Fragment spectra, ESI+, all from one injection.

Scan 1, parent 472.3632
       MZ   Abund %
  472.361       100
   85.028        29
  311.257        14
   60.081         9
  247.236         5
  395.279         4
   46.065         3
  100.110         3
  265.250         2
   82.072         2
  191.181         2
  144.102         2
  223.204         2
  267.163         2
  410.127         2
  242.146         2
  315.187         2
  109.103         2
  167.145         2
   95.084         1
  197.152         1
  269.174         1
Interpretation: Fragments are those of a acylcarnitine. Mass fits CAR 19:1;O2, C26H49NO6, as [M+H]+.
Peak assignments: 46.065: C2H8N+ | 60.081: C3H10N+ | 85.028: C4H5O2+ | 144.102: C7H14NO2+ | 197.152: C12H21O2+ | 269.174: C15H25O4+ | 311.257: C19H35O3+ loss of C7H15NO3 | 395.279: C23H39O5+ loss of C3H11NO | 472.361: precursor

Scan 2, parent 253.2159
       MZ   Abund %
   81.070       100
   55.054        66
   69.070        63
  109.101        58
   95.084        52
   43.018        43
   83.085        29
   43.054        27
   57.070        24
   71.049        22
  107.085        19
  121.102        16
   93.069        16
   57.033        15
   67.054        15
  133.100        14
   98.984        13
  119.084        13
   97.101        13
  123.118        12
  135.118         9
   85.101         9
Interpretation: Ion formula C16H29O2+; adduct and structure open. Confidence 1.00.
Peak assignments: 43.018: C2H3O+ | 43.054: C3H7+ | 55.054: C4H7+ loss of C12H22O2 | 57.033: C3H5O+ loss of C13H24O | 57.070: C4H9+ loss of C12H20O2 | 67.054: C5H7+ loss of C11H22O2 | 69.070: C5H9+ loss of C11H20O2 | 71.049: C4H7O+ loss of C12H22O | 81.070: C6H9+ loss of C10H20O2 | 83.085: C6H11+ loss of C10H18O2 | 85.101: C6H13+ loss of C10H16O2 | 93.069: C7H9+ loss of C9H20O2 | 97.101: C7H13+ loss of C9H16O2 | 107.085: C8H11+ loss of C8H18O2 | 109.101: C8H13+ loss of C8H16O2 | 133.100: C10H13+ loss of C6H16O2

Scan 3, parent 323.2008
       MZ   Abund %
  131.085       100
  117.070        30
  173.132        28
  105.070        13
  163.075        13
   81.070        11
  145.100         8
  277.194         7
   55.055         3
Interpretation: Ion formula C22H27O2+; adduct and structure open. Confidence 0.99.
Peak assignments: 81.070: C6H9+ | 105.070: C8H9+ | 117.070: C9H9+ | 131.085: C10H11+ loss of C12H16O2 | 163.075: C10H11O2+ loss of C12H16 | 173.132: C13H17+ loss of C9H10O2 | 277.194: C21H25+ loss of CH2O2

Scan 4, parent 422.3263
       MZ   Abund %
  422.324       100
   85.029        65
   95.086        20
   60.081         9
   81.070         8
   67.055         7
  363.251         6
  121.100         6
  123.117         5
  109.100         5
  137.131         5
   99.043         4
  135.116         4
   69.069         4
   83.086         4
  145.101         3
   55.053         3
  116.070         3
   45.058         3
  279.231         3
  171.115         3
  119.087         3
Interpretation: Level 3: CAR 18:3 | C25H43NO4 | [M+H]+.
Peak assignments: 55.053: C4H7+ | 60.081: C3H10N+ | 67.055: C5H7+ | 81.070: C6H9+ | 83.086: C6H11+ | 85.029: C4H5O2+ | 95.086: C7H11+ | 99.043: C5H7O2+ | 109.100: C8H13+ | 116.070: C5H10NO2+ | 121.100: C9H13+ | 123.117: C9H15+ | 135.116: C10H15+ | 137.131: C10H17+ | 145.101: C11H13+ | 279.231: C18H31O2+ loss of C7H13NO2 | 363.251: C22H35O4+ loss of C3H9N | 422.324: precursor

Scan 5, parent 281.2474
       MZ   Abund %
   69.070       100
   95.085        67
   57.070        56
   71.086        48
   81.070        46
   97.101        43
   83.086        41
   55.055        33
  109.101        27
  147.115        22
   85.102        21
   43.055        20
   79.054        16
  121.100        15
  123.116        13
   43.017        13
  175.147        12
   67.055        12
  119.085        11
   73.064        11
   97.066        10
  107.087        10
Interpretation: Ion formula C18H33O2+; adduct and structure open. Confidence 1.00.
Peak assignments: 43.017: C2H3O+ | 43.055: C3H7+ | 55.055: C4H7+ | 57.070: C4H9+ | 67.055: C5H7+ | 69.070: C5H9+ | 71.086: C5H11+ | 73.064: C4H9O+ | 79.054: C6H7+ | 81.070: C6H9+ | 83.086: C6H11+ loss of C12H22O2 | 85.102: C6H13+ loss of C12H20O2 | 95.085: C7H11+ loss of C11H22O2 | 97.101: C7H13+ loss of C11H20O2 | 109.101: C8H13+ loss of C10H20O2 | 119.085: C9H11+ loss of C9H22O2 | 121.100: C9H13+ loss of C9H20O2 | 123.116: C9H15+ loss of C9H18O2

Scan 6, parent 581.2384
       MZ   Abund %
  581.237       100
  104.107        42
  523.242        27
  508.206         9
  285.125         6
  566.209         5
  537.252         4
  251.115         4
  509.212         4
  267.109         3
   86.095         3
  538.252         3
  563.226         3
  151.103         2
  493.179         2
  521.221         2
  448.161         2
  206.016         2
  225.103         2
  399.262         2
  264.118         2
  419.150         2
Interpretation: Unknown.

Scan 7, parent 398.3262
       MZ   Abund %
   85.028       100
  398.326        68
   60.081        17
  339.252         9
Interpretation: Lipid: CAR 16:1 (C23H43NO4, [M+H]+).
Peak assignments: 60.081: C3H10N+ | 85.028: C4H5O2+ | 339.252: C20H35O4+ loss of C3H9N | 398.326: precursor

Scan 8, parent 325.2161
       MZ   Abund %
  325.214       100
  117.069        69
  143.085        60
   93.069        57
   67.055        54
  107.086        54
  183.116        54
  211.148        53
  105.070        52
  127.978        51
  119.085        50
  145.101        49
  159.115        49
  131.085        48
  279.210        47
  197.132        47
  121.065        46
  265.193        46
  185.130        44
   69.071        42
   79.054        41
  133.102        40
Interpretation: Ion formula C22H29O2+; adduct and structure open. Confidence 1.00.
Peak assignments: 67.055: C5H7+ | 79.054: C6H7+ | 93.069: C7H9+ | 105.070: C8H9+ | 107.086: C8H11+ | 117.069: C9H9+ | 119.085: C9H11+ | 121.065: C8H9O+ | 131.085: C10H11+ loss of C12H18O2 | 133.102: C10H13+ loss of C12H16O2 | 143.085: C11H11+ loss of C11H18O2 | 145.101: C11H13+ loss of C11H16O2 | 183.116: C14H15+ loss of C8H14O2 | 197.132: C15H17+ loss of C7H12O2 | 211.148: C16H19+ loss of C6H10O2 | 279.210: C21H27+ loss of CH2O2 | 325.214: precursor

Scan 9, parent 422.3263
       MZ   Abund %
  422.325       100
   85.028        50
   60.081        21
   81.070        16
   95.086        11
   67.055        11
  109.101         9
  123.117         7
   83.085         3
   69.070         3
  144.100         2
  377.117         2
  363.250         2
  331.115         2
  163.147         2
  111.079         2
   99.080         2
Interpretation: [M+H]+ of CAR 18:3, C25H43NO4 (rule-based lipid annotation).
Peak assignments: 60.081: C3H10N+ | 67.055: C5H7+ | 69.070: C5H9+ | 81.070: C6H9+ | 83.085: C6H11+ | 85.028: C4H5O2+ | 95.086: C7H11+ | 109.101: C8H13+ | 123.117: C9H15+ | 422.325: precursor

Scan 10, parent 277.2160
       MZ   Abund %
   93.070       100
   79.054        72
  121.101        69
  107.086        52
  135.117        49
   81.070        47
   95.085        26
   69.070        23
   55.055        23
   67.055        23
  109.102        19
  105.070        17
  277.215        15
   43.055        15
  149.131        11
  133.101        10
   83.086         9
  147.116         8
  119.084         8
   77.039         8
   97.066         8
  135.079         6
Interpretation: Ion formula C18H29O2+; adduct and structure open. Confidence 1.00.
Peak assignments: 43.055: C3H7+ | 55.055: C4H7+ | 67.055: C5H7+ | 69.070: C5H9+ | 79.054: C6H7+ loss of C12H22O2 | 81.070: C6H9+ loss of C12H20O2 | 83.086: C6H11+ loss of C12H18O2 | 93.070: C7H9+ loss of C11H20O2 | 95.085: C7H11+ loss of C11H18O2 | 105.070: C8H9+ loss of C10H20O2 | 107.086: C8H11+ loss of C10H18O2 | 119.084: C9H11+ loss of C9H18O2 | 121.101: C9H13+ loss of C9H16O2 | 133.101: C10H13+ loss of C8H16O2 | 135.117: C10H15+ loss of C8H14O2 | 147.116: C11H15+ loss of C7H14O2 | 277.215: precursor

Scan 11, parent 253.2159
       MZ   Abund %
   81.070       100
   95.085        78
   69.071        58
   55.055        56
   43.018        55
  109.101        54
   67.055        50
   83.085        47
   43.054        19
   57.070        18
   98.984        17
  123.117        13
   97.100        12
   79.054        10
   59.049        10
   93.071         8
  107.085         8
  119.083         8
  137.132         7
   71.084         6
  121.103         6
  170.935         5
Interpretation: Ion formula C16H29O2+; adduct and structure open. Confidence 1.00.
Peak assignments: 43.018: C2H3O+ | 43.054: C3H7+ | 55.055: C4H7+ loss of C12H22O2 | 57.070: C4H9+ loss of C12H20O2 | 59.049: C3H7O+ loss of C13H22O | 67.055: C5H7+ loss of C11H22O2 | 69.071: C5H9+ loss of C11H20O2 | 79.054: C6H7+ loss of C10H22O2 | 81.070: C6H9+ loss of C10H20O2 | 83.085: C6H11+ loss of C10H18O2 | 95.085: C7H11+ loss of C9H18O2 | 97.100: C7H13+ loss of C9H16O2 | 107.085: C8H11+ loss of C8H18O2 | 109.101: C8H13+ loss of C8H16O2 | 123.117: C9H15+ loss of C7H14O2 | 137.132: C10H17+ loss of C6H12O2

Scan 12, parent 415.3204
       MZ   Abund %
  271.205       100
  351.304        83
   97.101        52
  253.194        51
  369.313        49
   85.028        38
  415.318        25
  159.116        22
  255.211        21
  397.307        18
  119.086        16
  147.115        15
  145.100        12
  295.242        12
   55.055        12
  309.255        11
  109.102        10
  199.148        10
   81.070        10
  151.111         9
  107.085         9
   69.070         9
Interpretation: Ion formula C27H43O3+; adduct and structure open. Confidence 1.00.
Peak assignments: 69.070: C5H9+ | 81.070: C6H9+ | 85.028: C4H5O2+ | 97.101: C7H13+ | 107.085: C8H11+ | 109.102: C8H13+ | 119.086: C9H11+ | 151.111: C10H15O+ | 159.116: C12H15+ | 199.148: C15H19+ | 253.194: C19H25+ loss of C8H18O3 | 271.205: C19H27O+ loss of C8H16O2 | 295.242: C22H31+ loss of C5H12O3 | 351.304: C26H39+ loss of CH2O2 + H2O | 369.313: C26H41O+ loss of CH2O2 | 415.318: precursor

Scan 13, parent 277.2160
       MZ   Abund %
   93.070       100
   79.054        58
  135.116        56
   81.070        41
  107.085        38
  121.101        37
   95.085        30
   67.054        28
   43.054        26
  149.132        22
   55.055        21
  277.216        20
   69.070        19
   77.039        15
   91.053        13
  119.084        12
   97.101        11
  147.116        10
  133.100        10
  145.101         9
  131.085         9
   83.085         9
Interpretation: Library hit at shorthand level: FA 18:3;O | C18H30O3 | [M+H-H2O]+.
Peak assignments: 55.055: C4H7+ | 67.054: C5H7+ | 69.070: C5H9+ | 79.054: C6H7+ loss of C12H22O2 | 81.070: C6H9+ loss of C12H20O2 | 83.085: C6H11+ loss of C12H18O2 | 91.053: C7H7+ loss of C11H22O2 | 93.070: C7H9+ loss of C11H20O2 | 95.085: C7H11+ loss of C11H18O2 | 97.101: C7H13+ loss of C11H16O2 | 107.085: C8H11+ loss of C10H18O2 | 119.084: C9H11+ loss of C9H18O2 | 121.101: C9H13+ loss of C9H16O2 | 131.085: C10H11+ loss of C8H18O2 | 133.100: C10H13+ loss of C8H16O2 | 135.116: C10H15+ loss of C8H14O2 | 145.101: C11H13+ loss of C7H16O2 | 147.116: C11H15+ loss of C7H14O2 | 149.132: C11H17+ loss of C7H12O2 | 277.216: precursor

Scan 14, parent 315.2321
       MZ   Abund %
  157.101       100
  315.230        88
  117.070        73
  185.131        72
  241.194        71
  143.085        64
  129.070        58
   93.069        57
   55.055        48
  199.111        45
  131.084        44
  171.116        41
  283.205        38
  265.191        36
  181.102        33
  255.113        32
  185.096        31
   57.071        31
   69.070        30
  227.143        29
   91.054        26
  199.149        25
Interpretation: Ion formula C21H31O2+; adduct and structure open. Confidence 1.00.
Peak assignments: 55.055: C4H7+ | 57.071: C4H9+ | 69.070: C5H9+ | 91.054: C7H7+ | 93.069: C7H9+ | 117.070: C9H9+ loss of C12H22O2 | 129.070: C10H9+ loss of C11H22O2 | 143.085: C11H11+ loss of C10H20O2 | 157.101: C12H13+ loss of C9H18O2 | 171.116: C13H15+ loss of C8H16O2 | 185.096: C13H13O+ loss of C8H18O | 185.131: C14H17+ loss of C7H14O2 | 199.111: C14H15O+ loss of C7H16O | 227.143: C16H19O+ loss of C5H12O | 241.194: C18H25+ loss of C3H6O2 | 283.205: C20H27O+ loss of CH4O | 315.230: precursor

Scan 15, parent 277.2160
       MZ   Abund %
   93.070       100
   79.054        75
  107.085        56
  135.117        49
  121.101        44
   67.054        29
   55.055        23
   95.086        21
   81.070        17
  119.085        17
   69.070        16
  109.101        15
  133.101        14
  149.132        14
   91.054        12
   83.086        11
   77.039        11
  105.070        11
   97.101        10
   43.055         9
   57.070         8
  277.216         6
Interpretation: Ion formula C18H29O2+; adduct and structure open. Class: Fatty Acyls. Confidence 1.00.
Peak assignments: 43.055: C3H7+ | 55.055: C4H7+ | 57.070: C4H9+ | 67.054: C5H7+ | 69.070: C5H9+ | 77.039: C6H5+ | 79.054: C6H7+ loss of C12H22O2 | 81.070: C6H9+ loss of C12H20O2 | 83.086: C6H11+ loss of C12H18O2 | 91.054: C7H7+ loss of C11H22O2 | 93.070: C7H9+ loss of C11H20O2 | 95.086: C7H11+ loss of C11H18O2 | 97.101: C7H13+ loss of C11H16O2 | 105.070: C8H9+ loss of C10H20O2 | 107.085: C8H11+ loss of C10H18O2 | 109.101: C8H13+ loss of C10H16O2 | 119.085: C9H11+ loss of C9H18O2 | 121.101: C9H13+ loss of C9H16O2 | 133.101: C10H13+ loss of C8H16O2 | 135.117: C10H15+ loss of C8H14O2 | 149.132: C11H17+ loss of C7H12O2 | 277.216: precursor

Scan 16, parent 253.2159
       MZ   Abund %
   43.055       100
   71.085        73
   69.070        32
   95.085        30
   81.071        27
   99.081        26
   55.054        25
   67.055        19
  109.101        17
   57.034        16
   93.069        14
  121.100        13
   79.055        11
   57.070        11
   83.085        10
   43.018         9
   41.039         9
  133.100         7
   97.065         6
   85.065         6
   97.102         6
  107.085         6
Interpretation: Ion formula C16H29O2+; adduct and structure open. Confidence 0.99.
Peak assignments: 41.039: C3H5+ | 43.018: C2H3O+ | 43.055: C3H7+ | 55.054: C4H7+ loss of C12H22O2 | 57.034: C3H5O+ loss of C13H24O | 57.070: C4H9+ loss of C12H20O2 | 67.055: C5H7+ loss of C11H22O2 | 69.070: C5H9+ loss of C11H20O2 | 71.085: C5H11+ loss of C11H18O2 | 79.055: C6H7+ loss of C10H22O2 | 81.071: C6H9+ loss of C10H20O2 | 83.085: C6H11+ loss of C10H18O2 | 85.065: C5H9O+ loss of C11H20O | 93.069: C7H9+ loss of C9H20O2 | 95.085: C7H11+ loss of C9H18O2 | 97.065: C6H9O+ loss of C10H20O | 97.102: C7H13+ loss of C9H16O2 | 99.081: C6H11O+ loss of C10H18O | 107.085: C8H11+ loss of C8H18O2 | 109.101: C8H13+ loss of C8H16O2 | 121.100: C9H13+ loss of C7H16O2 | 133.100: C10H13+ loss of C6H16O2

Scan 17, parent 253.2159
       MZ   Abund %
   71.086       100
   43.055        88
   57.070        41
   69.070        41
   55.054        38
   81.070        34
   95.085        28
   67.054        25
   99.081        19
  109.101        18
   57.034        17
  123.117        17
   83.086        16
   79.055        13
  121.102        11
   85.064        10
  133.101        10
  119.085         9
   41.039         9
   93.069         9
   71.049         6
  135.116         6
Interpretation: Ion formula C16H29O2+; adduct and structure open. Confidence 0.99.
Peak assignments: 41.039: C3H5+ | 43.055: C3H7+ | 55.054: C4H7+ loss of C12H22O2 | 57.034: C3H5O+ loss of C13H24O | 57.070: C4H9+ loss of C12H20O2 | 67.054: C5H7+ loss of C11H22O2 | 69.070: C5H9+ loss of C11H20O2 | 71.049: C4H7O+ loss of C12H22O | 71.086: C5H11+ loss of C11H18O2 | 79.055: C6H7+ loss of C10H22O2 | 81.070: C6H9+ loss of C10H20O2 | 83.086: C6H11+ loss of C10H18O2 | 85.064: C5H9O+ loss of C11H20O | 93.069: C7H9+ loss of C9H20O2 | 95.085: C7H11+ loss of C9H18O2 | 99.081: C6H11O+ loss of C10H18O | 109.101: C8H13+ loss of C8H16O2 | 119.085: C9H11+ loss of C7H18O2 | 121.102: C9H13+ loss of C7H16O2 | 123.117: C9H15+ loss of C7H14O2 | 133.101: C10H13+ loss of C6H16O2 | 135.116: C10H15+ loss of C6H14O2

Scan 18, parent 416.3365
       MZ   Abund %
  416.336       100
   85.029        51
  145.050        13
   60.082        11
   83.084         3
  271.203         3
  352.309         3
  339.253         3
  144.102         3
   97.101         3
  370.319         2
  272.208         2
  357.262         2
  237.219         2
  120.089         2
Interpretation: acylcarnitine; CAR 16:0;O; C23H45NO5; [M+H]+.
Peak assignments: 85.029: C4H5O2+ | 97.101: C7H13+ | 144.102: C7H14NO2+ | 145.050: C6H9O4+ | 339.253: C20H35O4+ loss of C3H11NO | 416.336: precursor

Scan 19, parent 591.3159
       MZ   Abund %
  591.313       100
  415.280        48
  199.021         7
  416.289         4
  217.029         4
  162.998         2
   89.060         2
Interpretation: Ion C30H48NaO10+, likely [M+Na]+ of C30H48O10; structure open. Confidence 0.96.
Peak assignments: 199.021: C6H8NaO6+ | 415.280: C24H40NaO4+ loss of C6H8O6 | 591.313: precursor
Candidates for C30H48O10 [M+Na]+, with the chance of each: chenodeoxycholoyl-24-O-(beta-glucuronate), CC(CCC(=O)OC1OC(C(=O)O)C(O)C(O)C1O)C1CCC2C3C(O)CC4CC(O)CCC4(C)C3CCC12C 0.18 | hyodeoxycholate 6-O-(beta-glucuronate), CC(CCC(=O)O)C1CCC2C3CC(OC4OC(C(=O)O)C(O)C(O)C4O)C4CC(O)CCC4(C)C3CCC12C 0.10 | CC(CCC(=O)O)C1CCC2C3C(O)CC4CC(OC5OC(C(=O)O)C(O)C(O)C5O)CCC4(C)C3CCC12C 0.07 | deoxycholoyl-24-O-(beta-glucuronate), CC(CCC(=O)OC1OC(C(=O)O)C(O)C(O)C1O)C1CCC2C3CCC4CC(O)CCC4(C)C3CC(O)C12C 0.07 | something else 0.58

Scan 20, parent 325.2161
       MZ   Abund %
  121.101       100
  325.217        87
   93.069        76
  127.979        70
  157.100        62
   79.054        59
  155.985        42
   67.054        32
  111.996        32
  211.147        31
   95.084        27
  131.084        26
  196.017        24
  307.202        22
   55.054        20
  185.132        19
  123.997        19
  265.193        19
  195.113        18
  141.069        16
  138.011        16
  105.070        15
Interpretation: Ion formula C22H29O2+; adduct and structure open. Confidence 1.00.
Peak assignments: 55.054: C4H7+ | 67.054: C5H7+ | 79.054: C6H7+ | 93.069: C7H9+ | 95.084: C7H11+ | 105.070: C8H9+ | 121.101: C9H13+ | 131.084: C10H11+ loss of C12H18O2 | 141.069: C11H9+ loss of C11H20O2 | 157.100: C12H13+ loss of C10H16O2 | 185.132: C14H17+ loss of C8H12O2 | 211.147: C16H19+ loss of C6H10O2 | 325.217: precursor

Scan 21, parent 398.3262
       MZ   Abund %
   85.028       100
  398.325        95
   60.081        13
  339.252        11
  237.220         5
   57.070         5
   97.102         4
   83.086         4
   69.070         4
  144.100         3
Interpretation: CAR 16:1, C23H43NO4, [M+H]+; acylcarnitine by its class-specific fragments.
Peak assignments: 57.070: C4H9+ | 60.081: C3H10N+ | 83.086: C6H11+ | 85.028: C4H5O2+ | 97.102: C7H13+ | 237.220: C16H29O+ loss of C7H15NO3 | 339.252: C20H35O4+ loss of C3H9N | 398.325: precursor

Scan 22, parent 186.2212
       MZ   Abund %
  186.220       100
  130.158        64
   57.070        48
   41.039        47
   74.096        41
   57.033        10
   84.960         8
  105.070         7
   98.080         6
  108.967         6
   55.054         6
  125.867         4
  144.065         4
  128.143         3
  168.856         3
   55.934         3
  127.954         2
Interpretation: Ion formula C12H28N+; adduct and structure open. Class: Organonitrogen compounds. Confidence 1.00.
Peak assignments: 41.039: C3H5+ loss of C9H23N | 55.054: C4H7+ loss of C8H21N | 57.070: C4H9+ loss of C8H19N | 74.096: C4H12N+ loss of C8H16 | 128.143: C8H18N+ loss of C4H10 | 130.158: C8H20N+ loss of C4H8 | 186.220: precursor

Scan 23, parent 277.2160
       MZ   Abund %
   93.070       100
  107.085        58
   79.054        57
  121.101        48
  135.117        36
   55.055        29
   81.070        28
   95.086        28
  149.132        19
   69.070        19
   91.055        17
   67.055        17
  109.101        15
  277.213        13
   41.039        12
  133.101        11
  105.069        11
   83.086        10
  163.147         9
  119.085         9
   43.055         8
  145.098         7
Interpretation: Ion formula C18H29O2+; adduct and structure open. Confidence 1.00.
Peak assignments: 41.039: C3H5+ | 43.055: C3H7+ | 55.055: C4H7+ | 67.055: C5H7+ | 69.070: C5H9+ | 79.054: C6H7+ loss of C12H22O2 | 81.070: C6H9+ loss of C12H20O2 | 83.086: C6H11+ loss of C12H18O2 | 91.055: C7H7+ loss of C11H22O2 | 93.070: C7H9+ loss of C11H20O2 | 95.086: C7H11+ loss of C11H18O2 | 105.069: C8H9+ loss of C10H20O2 | 107.085: C8H11+ loss of C10H18O2 | 109.101: C8H13+ loss of C10H16O2 | 119.085: C9H11+ loss of C9H18O2 | 121.101: C9H13+ loss of C9H16O2 | 133.101: C10H13+ loss of C8H16O2 | 135.117: C10H15+ loss of C8H14O2 | 149.132: C11H17+ loss of C7H12O2 | 163.147: C12H19+ loss of C6H10O2 | 277.213: precursor

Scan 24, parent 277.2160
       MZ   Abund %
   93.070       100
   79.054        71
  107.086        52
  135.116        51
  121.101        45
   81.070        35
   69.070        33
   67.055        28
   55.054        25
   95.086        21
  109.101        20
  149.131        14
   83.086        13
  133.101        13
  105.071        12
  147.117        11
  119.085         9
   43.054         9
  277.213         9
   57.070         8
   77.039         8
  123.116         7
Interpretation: Ion formula C18H29O2+; adduct and structure open. Confidence 1.00.
Peak assignments: 43.054: C3H7+ | 55.054: C4H7+ | 57.070: C4H9+ | 67.055: C5H7+ | 69.070: C5H9+ | 77.039: C6H5+ | 79.054: C6H7+ loss of C12H22O2 | 81.070: C6H9+ loss of C12H20O2 | 93.070: C7H9+ loss of C11H20O2 | 95.086: C7H11+ loss of C11H18O2 | 105.071: C8H9+ loss of C10H20O2 | 107.086: C8H11+ loss of C10H18O2 | 109.101: C8H13+ loss of C10H16O2 | 119.085: C9H11+ loss of C9H18O2 | 121.101: C9H13+ loss of C9H16O2 | 123.116: C9H15+ loss of C9H14O2 | 133.101: C10H13+ loss of C8H16O2 | 135.116: C10H15+ loss of C8H14O2 | 147.117: C11H15+ loss of C7H14O2 | 277.213: precursor

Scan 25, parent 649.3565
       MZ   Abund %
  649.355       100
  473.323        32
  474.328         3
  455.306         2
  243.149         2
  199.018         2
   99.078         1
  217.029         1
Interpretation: Not annotated.

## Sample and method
Organism or sample type: Homo sapiens
Mass spectrometer: 6545 Q-TOF LC/MS
Dataset: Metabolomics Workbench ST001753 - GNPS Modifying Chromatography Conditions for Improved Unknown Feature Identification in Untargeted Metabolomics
Keywords: GNPS
